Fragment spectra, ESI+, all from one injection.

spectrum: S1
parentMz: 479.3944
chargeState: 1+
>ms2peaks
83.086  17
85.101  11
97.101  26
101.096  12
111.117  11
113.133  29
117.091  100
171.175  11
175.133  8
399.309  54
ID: Likely formula C26H54O7 ([M+H]+, ion C26H55O7+). Confidence 0.97. Retention 11.2 min.
Chance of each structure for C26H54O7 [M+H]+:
  CCCCCCCCOC(C)COC(C)COC(C)COC(C)COC(C)COC(C)CO 0.18
  CCCCCCCCOCC(C)OCC(C)OCC(C)OCC(C)OCC(C)OCC(C)O (in silico) 0.09
  not listed 0.73
Assigned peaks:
  83.086 = C6H11+
  85.101 = C6H13+
  97.101 = C7H13+
  101.096 = C6H13O+
  111.117 = C8H15+
  113.133 = C8H17+
  117.091 = C6H13O2+
  171.175 = C11H23O+
  175.133 = C9H19O3+

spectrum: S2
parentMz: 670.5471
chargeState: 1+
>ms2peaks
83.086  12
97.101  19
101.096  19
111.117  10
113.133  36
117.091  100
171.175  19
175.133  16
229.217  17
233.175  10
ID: Likely formula C35H72O10 ([M+NH4]+, ion C35H76NO10+). Confidence 0.94. Retention 11.8 min.
Chance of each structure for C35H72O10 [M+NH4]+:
  CCCCCCCCOCC(C)OCC(C)OCC(C)OCC(C)OCC(C)OCC(C)OCC(C)OCC(C)OCC(C)O (in silico) 0.14
  not listed 0.86
Assigned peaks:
  83.086 = C6H11+
  97.101 = C7H13+
  101.096 = C6H13O+
  111.117 = C8H15+
  113.133 = C8H17+
  117.091 = C6H13O2+
  171.175 = C11H23O+
  175.133 = C9H19O3+
  229.217 = C14H29O2+
  233.175 = C12H25O4+

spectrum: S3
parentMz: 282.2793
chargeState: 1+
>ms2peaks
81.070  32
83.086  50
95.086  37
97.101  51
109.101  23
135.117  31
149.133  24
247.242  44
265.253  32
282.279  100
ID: Ion formula C18H36NO+; adduct and structure open. Confidence 1.00. Retention 11.3 min.
Assigned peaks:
  81.070 = C6H9+
  83.086 = C6H11+ loss of C12H25NO
  95.086 = C7H11+ loss of C11H25NO
  97.101 = C7H13+ loss of C11H23NO
  109.101 = C8H13+ loss of C10H23NO
  135.117 = C10H15+ loss of C8H21NO
  149.133 = C11H17+ loss of C7H19NO
  247.242 = C18H31+ loss of H2O + NH3
  265.253 = C18H33O+ loss of NH3
  282.279 = C18H36NO+ precursor

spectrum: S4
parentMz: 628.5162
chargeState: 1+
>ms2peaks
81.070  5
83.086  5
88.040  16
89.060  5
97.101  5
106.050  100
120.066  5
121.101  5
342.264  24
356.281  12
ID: Likely formula C36H69NO7 ([M+H]+, ion C36H70NO7+). Class: Carboxylic acids and derivatives. Confidence 0.94. Retention 11.8 min.
Chance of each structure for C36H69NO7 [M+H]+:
  CC(C)CCCCCCCCCCCC(CC(=O)NC(CO)C(=O)O)OC(=O)CC(O)CCCCCCCCCCC(C)C (in silico) 0.12
  not listed 0.88
Assigned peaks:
  81.070 = C6H9+
  83.086 = C6H11+
  88.040 = C3H6NO2+
  97.101 = C7H13+
  106.050 = C3H8NO3+
  120.066 = C4H10NO3+
  121.101 = C9H13+
  342.264 = C19H36NO4+
  356.281 = C20H38NO4+

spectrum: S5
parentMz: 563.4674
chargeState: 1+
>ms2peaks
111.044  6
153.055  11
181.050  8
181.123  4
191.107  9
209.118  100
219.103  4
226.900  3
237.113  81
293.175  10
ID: Ion formula C35H63O5+; adduct and structure open. Confidence 0.98. Retention 12.1 min.
Assigned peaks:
  111.044 = C6H7O2+
  153.055 = C8H9O3+
  181.050 = C9H9O4+
  191.107 = C12H15O2+
  209.118 = C12H17O3+
  219.103 = C13H15O3+
  237.113 = C13H17O4+
  293.175 = C17H25O4+

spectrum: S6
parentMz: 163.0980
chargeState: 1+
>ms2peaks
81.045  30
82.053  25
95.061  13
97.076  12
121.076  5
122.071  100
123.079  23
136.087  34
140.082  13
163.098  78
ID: Ion formula C8H11N4+; adduct and structure open. Confidence 1.00. Retention 12.0 min.
Assigned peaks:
  81.045 = C4H5N2+ loss of C4H6N2
  95.061 = C5H7N2+ loss of C3H4N2
  97.076 = C5H9N2+ loss of C3H2N2
  121.076 = C7H9N2+ loss of CH2N2
  122.071 = C6H8N3+ loss of C2H3N
  123.079 = C6H9N3+•
  136.087 = C7H10N3+ loss of HCN
  163.098 = C8H11N4+ precursor

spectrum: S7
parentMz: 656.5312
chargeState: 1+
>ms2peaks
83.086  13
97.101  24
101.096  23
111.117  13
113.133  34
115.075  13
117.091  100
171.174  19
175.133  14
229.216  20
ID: Likely formula C34H70O10 ([M+NH4]+, ion C34H74NO10+). Confidence 0.94. Retention 11.5 min.
Assigned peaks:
  83.086 = C6H11+
  97.101 = C7H13+
  101.096 = C6H13O+
  111.117 = C8H15+
  113.133 = C8H17+
  115.075 = C6H11O2+
  117.091 = C6H13O2+
  171.174 = C11H23O+
  175.133 = C9H19O3+
  229.216 = C14H29O2+

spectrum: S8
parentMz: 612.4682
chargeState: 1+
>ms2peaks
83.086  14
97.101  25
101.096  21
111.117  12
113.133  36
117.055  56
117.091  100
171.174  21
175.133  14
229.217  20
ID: Likely formula C31H62O10 ([M+NH4]+, ion C31H66NO10+). Confidence 0.92. Retention 11.2 min.
Assigned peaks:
  83.086 = C6H11+
  97.101 = C7H13+
  101.096 = C6H13O+
  111.117 = C8H15+
  113.133 = C8H17+
  117.055 = C5H9O3+
  117.091 = C6H13O2+
  171.174 = C11H23O+
  175.133 = C9H19O3+
  229.217 = C14H29O2+

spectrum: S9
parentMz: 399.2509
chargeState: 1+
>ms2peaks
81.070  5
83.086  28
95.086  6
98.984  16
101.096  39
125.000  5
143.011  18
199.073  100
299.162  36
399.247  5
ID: [M+H]+ of C18H39O7P. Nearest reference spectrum Tri(butoxyethyl)phosphate, CCCCOCCOP(=O)(OCCOCCCC)OCCOCCCC; the fit is partial, so an isomer is as likely. Retention 11.4 min.
Assigned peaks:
  83.086 = C6H11+
  98.984 = H4O4P+
  101.096 = C6H13O+
  125.000 = C2H6O4P+
  143.011 = C2H8O5P+
  199.073 = C6H16O5P+
  299.162 = C12H28O6P+ loss of C6H12O
  399.247 = C18H40O7P+ precursor

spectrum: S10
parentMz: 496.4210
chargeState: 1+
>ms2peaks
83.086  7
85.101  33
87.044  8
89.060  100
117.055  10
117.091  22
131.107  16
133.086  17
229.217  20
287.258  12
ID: Likely formula C26H54O7 ([M+NH4]+, ion C26H58NO7+). Confidence 0.98. Retention 11.1 min.
Assigned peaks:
  83.086 = C6H11+
  85.101 = C6H13+
  87.044 = C4H7O2+
  117.055 = C5H9O3+
  117.091 = C6H13O2+
  131.107 = C7H15O2+
  229.217 = C14H29O2+

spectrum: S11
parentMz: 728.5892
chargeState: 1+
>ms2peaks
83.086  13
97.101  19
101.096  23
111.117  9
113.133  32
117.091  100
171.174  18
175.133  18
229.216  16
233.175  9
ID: Likely formula C38H78O11 ([M+NH4]+, ion C38H82NO11+). Confidence 0.95. Retention 12.0 min.
Chance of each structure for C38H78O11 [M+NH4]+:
  CCCCCCCCOC(C)COC(C)COC(C)COC(C)COC(C)COC(C)COC(C)COC(C)COC(C)COC(C)CO 0.15
  CCCCCCCCOCC(C)OCC(C)OCC(C)OCC(C)OCC(C)OCC(C)OCC(C)OCC(C)OCC(C)OCC(C)O (in silico) 0.12
  not listed 0.73
Assigned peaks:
  83.086 = C6H11+
  97.101 = C7H13+
  101.096 = C6H13O+
  111.117 = C8H15+
  113.133 = C8H17+
  117.091 = C6H13O2+
  171.174 = C11H23O+
  175.133 = C9H19O3+
  229.216 = C14H29O2+
  233.175 = C12H25O4+

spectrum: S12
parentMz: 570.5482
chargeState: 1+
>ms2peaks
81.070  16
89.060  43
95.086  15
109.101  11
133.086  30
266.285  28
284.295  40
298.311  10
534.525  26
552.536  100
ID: Likely formula C35H71NO4 ([M+H]+, ion C35H72NO4+). Confidence 0.96. Retention 11.9 min.
Assigned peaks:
  81.070 = C6H9+
  95.086 = C7H11+
  109.101 = C8H13+
  266.285 = C18H36N+
  284.295 = C18H38NO+
  298.311 = C19H40NO+
  534.525 = C35H68NO2+ loss of 2 H2O
  552.536 = C35H70NO3+ loss of H2O

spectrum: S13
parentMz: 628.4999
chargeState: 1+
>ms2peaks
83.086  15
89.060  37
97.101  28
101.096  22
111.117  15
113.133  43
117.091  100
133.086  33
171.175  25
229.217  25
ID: Likely formula C32H66O10 ([M+NH4]+, ion C32H70NO10+). Confidence 0.98. Retention 11.1 min.
Chance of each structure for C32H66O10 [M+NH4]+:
  CCCCCCCCOCC(C)OCC(C)OCC(C)OCC(C)OCC(C)OCC(C)OCCOCCOCCO (in silico) 0.21
  not listed 0.79
Assigned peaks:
  83.086 = C6H11+
  89.060 = C4H9O2+
  97.101 = C7H13+
  101.096 = C6H13O+
  111.117 = C8H15+
  113.133 = C8H17+
  117.091 = C6H13O2+
  171.175 = C11H23O+
  229.217 = C14H29O2+

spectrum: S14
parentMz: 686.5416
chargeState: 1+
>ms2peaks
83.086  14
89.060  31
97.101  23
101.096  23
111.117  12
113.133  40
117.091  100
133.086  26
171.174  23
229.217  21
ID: Likely formula C35H72O11 ([M+NH4]+, ion C35H76NO11+). Confidence 0.96. Retention 11.3 min.
Chance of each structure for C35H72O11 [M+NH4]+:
  CCCCCCCCOCC(C)OCC(C)OCC(C)OCC(C)OCC(C)OCC(C)OCC(C)OCCOCCOCCO (in silico) 0.12
  not listed 0.88
Assigned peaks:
  83.086 = C6H11+
  89.060 = C4H9O2+
  97.101 = C7H13+
  101.096 = C6H13O+
  111.117 = C8H15+
  113.133 = C8H17+
  117.091 = C6H13O2+
  171.174 = C11H23O+
  229.217 = C14H29O2+

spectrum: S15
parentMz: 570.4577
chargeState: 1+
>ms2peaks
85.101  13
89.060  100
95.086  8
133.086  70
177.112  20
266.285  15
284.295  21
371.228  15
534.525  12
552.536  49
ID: Ion formula C29H64NO9+; adduct and structure open. Class: Organooxygen compounds. Confidence 0.97. Retention 11.6 min.
Assigned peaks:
  85.101 = C6H13+
  89.060 = C4H9O2+
  95.086 = C7H11+
  177.112 = C8H17O4+
  266.285 = C18H36N+
  284.295 = C18H38NO+
  371.228 = C16H35O9+ loss of C13H29N

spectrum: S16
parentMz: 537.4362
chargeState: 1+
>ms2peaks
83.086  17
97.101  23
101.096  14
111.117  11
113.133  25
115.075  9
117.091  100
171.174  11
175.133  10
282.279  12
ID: Likely formula C29H60O8 ([M+H]+, ion C29H61O8+). Confidence 0.93. Retention 11.4 min.
Chance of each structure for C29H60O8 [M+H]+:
  CCCCCCCCOCC(C)OCC(C)OCC(C)OCC(C)OCC(C)OCC(C)OCC(C)O (in silico) 0.13
  not listed 0.87
Assigned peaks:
  83.086 = C6H11+
  97.101 = C7H13+
  101.096 = C6H13O+
  111.117 = C8H15+
  113.133 = C8H17+
  115.075 = C6H11O2+
  117.091 = C6H13O2+
  171.174 = C11H23O+
  175.133 = C9H19O3+

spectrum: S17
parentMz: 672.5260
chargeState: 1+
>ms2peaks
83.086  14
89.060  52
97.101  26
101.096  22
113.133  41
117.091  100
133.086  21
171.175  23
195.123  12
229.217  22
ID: Likely formula C34H70O11 ([M+NH4]+, ion C34H74NO11+). Confidence 0.96. Retention 11.1 min.
Chance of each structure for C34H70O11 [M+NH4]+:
  CCCCCCCCOCC(C)OCC(C)OCC(C)OCC(C)OCC(C)OCC(C)OCCOCCOCCOCCO (in silico) 0.19
  not listed 0.81
Assigned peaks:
  83.086 = C6H11+
  89.060 = C4H9O2+
  97.101 = C7H13+
  101.096 = C6H13O+
  113.133 = C8H17+
  117.091 = C6H13O2+
  171.175 = C11H23O+
  195.123 = C8H19O5+
  229.217 = C14H29O2+

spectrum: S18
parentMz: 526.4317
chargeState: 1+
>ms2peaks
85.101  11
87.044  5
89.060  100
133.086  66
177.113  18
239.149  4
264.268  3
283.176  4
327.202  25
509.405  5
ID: Likely formula C27H56O8 ([M+NH4]+, ion C27H60NO8+). Confidence 0.98. Retention 11.6 min.
Chance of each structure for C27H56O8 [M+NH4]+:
  CCCCCCCCCCCCCOCCOCCOCCOCCOCCOCCOCCO 0.19
  CCCCCCCCCCCC(C)OCCOCCOCCOCCOCCOCCOCCO (in silico) 0.10
  not listed 0.71
Assigned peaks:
  85.101 = C6H13+
  87.044 = C4H7O2+
  239.149 = C10H23O6+
  327.202 = C14H31O8+ loss of C13H29N
  509.405 = C27H57O8+ loss of NH3

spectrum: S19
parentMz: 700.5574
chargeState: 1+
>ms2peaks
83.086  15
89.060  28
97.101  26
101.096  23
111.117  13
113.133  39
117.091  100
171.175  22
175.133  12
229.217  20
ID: Likely formula C36H74O11 ([M+NH4]+, ion C36H78NO11+). Class: Organooxygen compounds. Confidence 0.93. Retention 11.5 min.
Chance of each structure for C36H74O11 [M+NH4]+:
  CCCCCCCCOCC(C)OCC(C)OCC(C)OCC(C)OCC(C)OCC(C)OCC(C)OCC(C)OCCOCCO (in silico) 0.17
  not listed 0.83
Assigned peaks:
  83.086 = C6H11+
  89.060 = C4H9O2+
  97.101 = C7H13+
  101.096 = C6H13O+
  111.117 = C8H15+
  113.133 = C8H17+
  117.091 = C6H13O2+
  171.175 = C11H23O+
  175.133 = C9H19O3+
  229.217 = C14H29O2+

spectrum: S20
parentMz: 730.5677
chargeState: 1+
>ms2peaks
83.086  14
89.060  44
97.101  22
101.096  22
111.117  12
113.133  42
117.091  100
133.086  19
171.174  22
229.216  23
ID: Likely formula C37H76O12 ([M+NH4]+, ion C37H80NO12+). Class: Organooxygen compounds. Confidence 0.95. Retention 11.3 min.
Chance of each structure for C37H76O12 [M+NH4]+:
  CCCCCCCCOCC(C)OCC(C)OCC(C)OCC(C)OCC(C)OCC(C)OCC(C)OCCOCCOCCOCCO (in silico) 0.15
  not listed 0.85
Assigned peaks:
  83.086 = C6H11+
  89.060 = C4H9O2+
  97.101 = C7H13+
  101.096 = C6H13O+
  111.117 = C8H15+
  113.133 = C8H17+
  117.091 = C6H13O2+
  171.174 = C11H23O+
  229.216 = C14H29O2+

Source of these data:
Source given for the study: environmental samples
MS platform: Q Exactive
Preparation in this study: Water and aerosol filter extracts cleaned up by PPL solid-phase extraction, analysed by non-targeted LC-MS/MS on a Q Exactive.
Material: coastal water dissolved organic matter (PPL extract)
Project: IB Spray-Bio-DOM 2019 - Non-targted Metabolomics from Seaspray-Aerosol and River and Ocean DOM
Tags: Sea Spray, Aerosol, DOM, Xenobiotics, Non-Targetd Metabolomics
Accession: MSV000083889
